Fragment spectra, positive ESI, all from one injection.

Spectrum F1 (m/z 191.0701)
103.0545 / 5.0 "C8H7+ loss of C3H4O3", 119.0857 / 6.2 "C9H11+ loss of C2O3", 131.0491 / 22.0 "C9H7O+ loss of C2H4O2", 159.0439 / 100.0 "C10H7O2+ loss of CH4O", 191.0701 / 66.6 "precursor"
Assignment: The ion is C11H11O3+. RT = 3.5 min

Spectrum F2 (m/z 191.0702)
95.0495 / 4.1 "C6H7O+ loss of C5H4O2", 103.0545 / 5.8 "C8H7+ loss of C3H4O3", 119.0857 / 6.2 "C9H11+ loss of C2O3", 131.0491 / 21.7 "C9H7O+ loss of C2H4O2", 159.0439 / 100.0 "C10H7O2+ loss of CH4O", 191.0701 / 71.0 "precursor"
Assignment: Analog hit: Sinapyl alcohol | COc1cc(C=CCO)cc(OC)c1O | [M+H-H2O]+ | delta -2.0157 | -H2. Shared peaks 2, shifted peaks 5. Ion formula C11H11O3+. The formula is firmer than the structure. RT = 3.1 min

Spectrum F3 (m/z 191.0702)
95.0495 / 4.1 "C6H7O+ loss of C5H4O2", 103.0545 / 5.6 "C8H7+ loss of C3H4O3", 119.0855 / 6.8 "C9H11+ loss of C2O3", 131.0491 / 22.0 "C9H7O+ loss of C2H4O2", 159.0440 / 100.0 "C10H7O2+ loss of CH4O", 191.0701 / 69.5 "precursor"
Assignment: The ion is C11H11O3+. RT = 4.4 min

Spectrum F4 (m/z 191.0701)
103.0544 / 6.3 "C8H7+ loss of C3H4O3", 119.0857 / 7.5 "C9H11+ loss of C2O3", 131.0491 / 20.5 "C9H7O+ loss of C2H4O2", 159.0439 / 100.0 "C10H7O2+ loss of CH4O", 191.0701 / 73.8 "precursor"
Assignment: Level 3: related to the [M+H-H2O]+ ion of Sinapyl alcohol, COc1cc(C=CCO)cc(OC)c1O, with -H2 (-2.0157 Da). (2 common, 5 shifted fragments) That gives C11H11O3+. Treat the relationship as a lead only. RT = 4.3 min

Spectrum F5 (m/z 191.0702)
103.0545 / 6.8 "C8H7+ loss of C3H4O3", 119.0856 / 6.4 "C9H11+ loss of C2O3", 131.0491 / 23.3 "C9H7O+ loss of C2H4O2", 159.0439 / 100.0 "C10H7O2+ loss of CH4O", 191.0701 / 70.1 "precursor"
Assignment: The ion is C11H11O3+. RT = 3.6 min

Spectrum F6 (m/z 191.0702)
103.0545 / 5.2 "C8H7+ loss of C3H4O3", 119.0856 / 6.7 "C9H11+ loss of C2O3", 131.0491 / 20.9 "C9H7O+ loss of C2H4O2", 159.0439 / 100.0 "C10H7O2+ loss of CH4O", 191.0701 / 69.2 "precursor"
Assignment: Level 3: related to the [M+H-H2O]+ ion of Sinapyl alcohol, COc1cc(C=CCO)cc(OC)c1O, with -H2 (-2.0157 Da). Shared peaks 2, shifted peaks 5. That gives C11H11O3+. The scaffold is a hypothesis. RT = 3.2 min

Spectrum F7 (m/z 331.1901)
79.0549 / 25.5 "C6H7+", 81.0705 / 14.0 "C6H9+", 91.0548 / 16.0 "C7H7+", 93.0703 / 22.4 "C7H9+", 95.0497 / 7.6 "C6H7O+", 103.0547 / 7.5 "C8H7+", 105.0705 / 14.1 "C8H9+", 107.0496 / 20.7 "C7H7O+", 117.0704 / 8.2 "C9H9+", 121.0650 / 100.0 "C8H9O+", 123.0811 / 6.6 "C8H11O+", 131.0853 / 13.1 "C10H11+", 133.0650 / 8.5 "C9H9O+ loss of C11H18O3", 143.0852 / 7.5 "C11H11+ loss of C9H16O4", 145.1013 / 11.0 "C11H13+ loss of C9H14O4", 149.0595 / 32.3 "C9H9O2+ loss of C11H18O2", 149.0961 / 13.8 "C10H13O+ loss of C10H14O3", 159.0807 / 13.1 "C11H11O+ loss of C9H16O3", 169.1015 / 8.1 "C13H13+ loss of C7H14O4", 219.1019 / 7.6 "C13H15O3+ loss of C7H12O", 313.1796 / 10.8 "C20H25O3+ loss of H2O", 331.1904 / 10.0 "precursor"
Assignment: The ion is C20H27O4+. RT = 4.4 min

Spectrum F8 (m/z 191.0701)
103.0545 / 5.7 "C8H7+ loss of C3H4O3", 119.0856 / 8.1 "C9H11+ loss of C2O3", 131.0491 / 23.5 "C9H7O+ loss of C2H4O2", 159.0439 / 100.0 "C10H7O2+ loss of CH4O", 191.0701 / 69.5 "precursor"
Assignment: The ion is C11H11O3+. RT = 3.8 min

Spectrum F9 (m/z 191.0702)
95.0496 / 4.1 "C6H7O+ loss of C5H4O2", 103.0545 / 6.4 "C8H7+ loss of C3H4O3", 119.0857 / 8.4 "C9H11+ loss of C2O3", 131.0491 / 21.9 "C9H7O+ loss of C2H4O2", 159.0440 / 100.0 "C10H7O2+ loss of CH4O", 191.0701 / 70.9 "precursor"
Assignment: The ion is C11H11O3+. RT = 4.0 min

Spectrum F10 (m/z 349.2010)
79.0548 / 17.0 "C6H7+", 81.0704 / 13.5 "C6H9+", 91.0547 / 19.5 "C7H7+", 93.0704 / 19.8 "C7H9+", 95.0496 / 5.9 "C6H7O+", 103.0546 / 6.2 "C8H7+", 105.0701 / 14.3 "C8H9+", 107.0495 / 16.3 "C7H7O+", 107.0858 / 8.0 "C8H11+", 117.0699 / 5.6 "C9H9+", 119.0855 / 6.0 "C9H11+", 121.0649 / 100.0 "C8H9O+", 131.0855 / 17.9 "C10H11+", 141.0694 / 6.1 "C11H9+", 143.0852 / 8.3 "C11H11+", 145.1011 / 8.6 "C11H13+", 149.0596 / 32.2 "C9H9O2+", 149.0960 / 15.7 "C10H13O+", 163.0752 / 14.1 "C10H11O2+ loss of C10H18O3", 169.1008 / 8.8 "C13H13+ loss of C7H16O5", 187.1121 / 5.0 "C13H15O+ loss of C7H14O4", 189.0907 / 5.8 "C12H13O2+ loss of C8H16O3"
Assignment: The ion is C20H29O5+. RT = 4.4 min

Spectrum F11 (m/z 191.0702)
95.0496 / 4.0 "C6H7O+ loss of C5H4O2", 103.0546 / 6.2 "C8H7+ loss of C3H4O3", 119.0856 / 6.8 "C9H11+ loss of C2O3", 131.0491 / 21.7 "C9H7O+ loss of C2H4O2", 159.0439 / 100.0 "C10H7O2+ loss of CH4O", 191.0701 / 70.3 "precursor"
Assignment: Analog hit: Sinapyl alcohol | COc1cc(C=CCO)cc(OC)c1O | [M+H-H2O]+ | delta -2.0157 | -H2. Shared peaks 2, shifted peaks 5. Ion formula C11H11O3+. Treat the relationship as a lead only. RT = 3.9 min

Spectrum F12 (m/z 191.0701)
95.0496 / 4.1 "C6H7O+ loss of C5H4O2", 103.0545 / 6.2 "C8H7+ loss of C3H4O3", 119.0857 / 6.7 "C9H11+ loss of C2O3", 131.0492 / 22.0 "C9H7O+ loss of C2H4O2", 159.0439 / 100.0 "C10H7O2+ loss of CH4O", 191.0701 / 71.1 "precursor"
Assignment: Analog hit: Sinapyl alcohol | COc1cc(C=CCO)cc(OC)c1O | [M+H-H2O]+ | delta -2.0157 | -H2. (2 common, 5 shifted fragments) That gives C11H11O3+. The formula is firmer than the structure. RT = 3.3 min

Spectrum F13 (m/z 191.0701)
103.0545 / 5.4 "C8H7+ loss of C3H4O3", 119.0857 / 6.5 "C9H11+ loss of C2O3", 131.0491 / 21.8 "C9H7O+ loss of C2H4O2", 159.0439 / 100.0 "C10H7O2+ loss of CH4O", 191.0701 / 71.2 "precursor"
Assignment: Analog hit: Sinapyl alcohol | COc1cc(C=CCO)cc(OC)c1O | [M+H-H2O]+ | delta -2.0157 | -H2. 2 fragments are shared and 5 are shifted. Ion formula C11H11O3+. Treat the relationship as a lead only. RT = 4.2 min

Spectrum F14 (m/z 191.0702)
103.0545 / 5.5 "C8H7+ loss of C3H4O3", 119.0856 / 7.2 "C9H11+ loss of C2O3", 131.0491 / 21.4 "C9H7O+ loss of C2H4O2", 159.0439 / 100.0 "C10H7O2+ loss of CH4O", 191.0701 / 67.2 "precursor"
Assignment: Level 3: related to the [M+H-H2O]+ ion of Sinapyl alcohol, COc1cc(C=CCO)cc(OC)c1O, with -H2 (-2.0157 Da). 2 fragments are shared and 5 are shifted. Ion formula C11H11O3+. The scaffold is a hypothesis. RT = 2.9 min

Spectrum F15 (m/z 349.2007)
79.0548 / 23.1 "C6H7+", 91.0546 / 16.9 "C7H7+", 93.0703 / 21.8 "C7H9+", 105.0701 / 15.4 "C8H9+", 107.0495 / 12.4 "C7H7O+", 107.0857 / 14.9 "C8H11+", 117.0702 / 7.0 "C9H9+", 119.0859 / 7.0 "C9H11+", 121.0650 / 100.0 "C8H9O+", 121.1015 / 6.9 "C9H13+", 129.0699 / 6.2 "C10H9+", 131.0856 / 39.5 "C10H11+", 135.0806 / 6.7 "C9H11O+", 143.0856 / 7.1 "C11H11+", 145.1013 / 6.6 "C11H13+", 147.0807 / 6.6 "C10H11O+", 149.0598 / 40.6 "C9H9O2+", 149.0959 / 27.4 "C10H13O+", 163.0752 / 17.5 "C10H11O2+ loss of C10H18O3", 167.0706 / 6.9 "C9H11O3+ loss of C11H18O2", 171.0802 / 7.5 "C12H11O+ loss of C8H18O4", 278.2194 / 6.0
Assignment: The ion is C20H29O5+. RT = 4.4 min

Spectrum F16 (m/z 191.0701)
95.0495 / 4.5 "C6H7O+ loss of C5H4O2", 103.0545 / 5.4 "C8H7+ loss of C3H4O3", 119.0856 / 6.9 "C9H11+ loss of C2O3", 131.0491 / 23.6 "C9H7O+ loss of C2H4O2", 159.0439 / 100.0 "C10H7O2+ loss of CH4O", 191.0700 / 68.8 "precursor"
Assignment: The ion is C11H11O3+. RT = 4.1 min

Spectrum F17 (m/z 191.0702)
95.0495 / 4.0 "C6H7O+ loss of C5H4O2", 103.0545 / 6.1 "C8H7+ loss of C3H4O3", 119.0856 / 7.6 "C9H11+ loss of C2O3", 131.0491 / 22.3 "C9H7O+ loss of C2H4O2", 159.0439 / 100.0 "C10H7O2+ loss of CH4O", 191.0701 / 71.6 "precursor"
Assignment: Level 3: related to the [M+H-H2O]+ ion of Sinapyl alcohol, COc1cc(C=CCO)cc(OC)c1O, with -H2 (-2.0157 Da). 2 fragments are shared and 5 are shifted. That gives C11H11O3+. The scaffold is a hypothesis. RT = 3.4 min

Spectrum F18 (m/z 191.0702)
103.0547 / 5.7 "C8H7+ loss of C3H4O3", 119.0856 / 6.8 "C9H11+ loss of C2O3", 131.0492 / 23.0 "C9H7O+ loss of C2H4O2", 159.0440 / 100.0 "C10H7O2+ loss of CH4O", 191.0701 / 71.7 "precursor"
Assignment: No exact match. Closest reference: Sinapyl alcohol, COc1cc(C=CCO)cc(OC)c1O ([M+H-H2O]+ 193.0859), shifted by -2.0157 (-H2). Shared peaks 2, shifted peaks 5. Ion formula C11H11O3+. The link is tentative. RT = 3.9 min

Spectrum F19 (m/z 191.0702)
95.0496 / 4.0 "C6H7O+ loss of C5H4O2", 103.0545 / 5.4 "C8H7+ loss of C3H4O3", 119.0857 / 7.3 "C9H11+ loss of C2O3", 131.0491 / 21.0 "C9H7O+ loss of C2H4O2", 159.0439 / 100.0 "C10H7O2+ loss of CH4O", 191.0701 / 71.4 "precursor"
Assignment: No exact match. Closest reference: Sinapyl alcohol, COc1cc(C=CCO)cc(OC)c1O ([M+H-H2O]+ 193.0859), shifted by -2.0157 (-H2). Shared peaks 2, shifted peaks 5. Ion formula C11H11O3+. Treat the relationship as a lead only. RT = 3.7 min

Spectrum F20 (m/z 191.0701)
95.0495 / 4.8 "C6H7O+ loss of C5H4O2", 103.0545 / 6.9 "C8H7+ loss of C3H4O3", 119.0857 / 6.6 "C9H11+ loss of C2O3", 131.0492 / 22.1 "C9H7O+ loss of C2H4O2", 159.0439 / 100.0 "C10H7O2+ loss of CH4O", 191.0701 / 74.3 "precursor"
Assignment: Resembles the [M+H-H2O]+ spectrum of Sinapyl alcohol (COc1cc(C=CCO)cc(OC)c1O, m/z 193.0859); the precursor differs by -H2. 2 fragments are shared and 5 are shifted. That gives C11H11O3+. The formula is firmer than the structure. RT = 4.4 min

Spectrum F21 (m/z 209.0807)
84.9602 / 50.6, 85.9636 / 7.0, 91.0546 / 5.2 "C7H7+ loss of C4H6O4", 93.0703 / 20.7 "C7H9+ loss of C4H4O4", 121.0648 / 14.7 "C8H9O+ loss of C3H4O3", 125.9864 / 10.1, 126.9899 / 6.5, 143.9965 / 4.7, 149.0596 / 100.0 "C9H9O2+ loss of C2H4O2", 159.0440 / 11.0 "C10H7O2+ loss of CH6O2", 177.0545 / 64.6 "C10H9O3+ loss of CH4O", 191.0701 / 20.5 "C11H11O3+ loss of H2O", 195.0652 / 5.6 "C10H11O4+ loss of CH2"
Assignment: The ion is C11H13O4+. RT = 3.3 min

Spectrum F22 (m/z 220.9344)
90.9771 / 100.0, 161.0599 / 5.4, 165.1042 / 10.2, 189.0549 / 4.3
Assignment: No confident match or formula. RT = 3.9 min

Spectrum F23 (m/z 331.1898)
79.0548 / 11.9 "C6H7+", 81.0340 / 13.0 "C5H5O+", 85.0290 / 12.5 "C4H5O2+", 91.0547 / 6.3 "C7H7+", 93.0703 / 8.4 "C7H9+", 95.0494 / 20.7 "C6H7O+", 105.0703 / 8.3 "C8H9+", 107.0495 / 8.6 "C7H7O+", 117.0700 / 13.4 "C9H9+", 121.0650 / 27.4 "C8H9O+", 129.0703 / 8.1 "C10H9+", 131.0857 / 16.7 "C10H11+", 133.0648 / 10.0 "C9H9O+ loss of C11H18O3", 137.0598 / 6.8 "C8H9O2+ loss of C12H18O2", 145.0650 / 8.8 "C10H9O+ loss of C10H18O3", 145.1015 / 8.3 "C11H13+ loss of C9H14O4", 149.0599 / 8.0 "C9H9O2+ loss of C11H18O2", 155.0849 / 13.7 "C12H11+ loss of C8H16O4", 159.0803 / 100.0 "C11H11O+ loss of C9H16O3", 173.0964 / 15.3 "C12H13O+ loss of C8H14O3", 201.0908 / 21.9 "C13H13O2+ loss of C7H14O2", 219.1015 / 80.6 "C13H15O3+ loss of C7H12O"
Assignment: The ion is C20H27O4+. RT = 4.6 min

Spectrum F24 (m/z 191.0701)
95.0495 / 4.4 "C6H7O+ loss of C5H4O2", 103.0546 / 5.6 "C8H7+ loss of C3H4O3", 119.0857 / 7.0 "C9H11+ loss of C2O3", 131.0491 / 24.1 "C9H7O+ loss of C2H4O2", 159.0439 / 100.0 "C10H7O2+ loss of CH4O", 191.0701 / 71.3 "precursor"
Assignment: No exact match. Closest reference: Sinapyl alcohol, COc1cc(C=CCO)cc(OC)c1O ([M+H-H2O]+ 193.0859), shifted by -2.0157 (-H2). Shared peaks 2, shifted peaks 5. Ion formula C11H11O3+. The scaffold is a hypothesis. RT = 3.0 min

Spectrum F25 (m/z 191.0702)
103.0546 / 5.0 "C8H7+ loss of C3H4O3", 119.0856 / 7.1 "C9H11+ loss of C2O3", 131.0492 / 23.4 "C9H7O+ loss of C2H4O2", 159.0440 / 100.0 "C10H7O2+ loss of CH4O", 191.0701 / 69.9 "precursor"
Assignment: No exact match. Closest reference: Sinapyl alcohol, COc1cc(C=CCO)cc(OC)c1O ([M+H-H2O]+ 193.0859), shifted by -2.0157 (-H2). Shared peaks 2, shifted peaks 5. Ion formula C11H11O3+. The formula is firmer than the structure. May be an in-source fragment of F21. RT = 3.3 min

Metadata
Organism: Stachytarpheta cayennensis
Acquired on: Q Exactive
This injection: method: C18 reverse phase, positive mode, Q Exactive; latitude and longitude as deposited: 21.64 N, 158.07 W; extract: methanol-water (4:1); material: plant
Title: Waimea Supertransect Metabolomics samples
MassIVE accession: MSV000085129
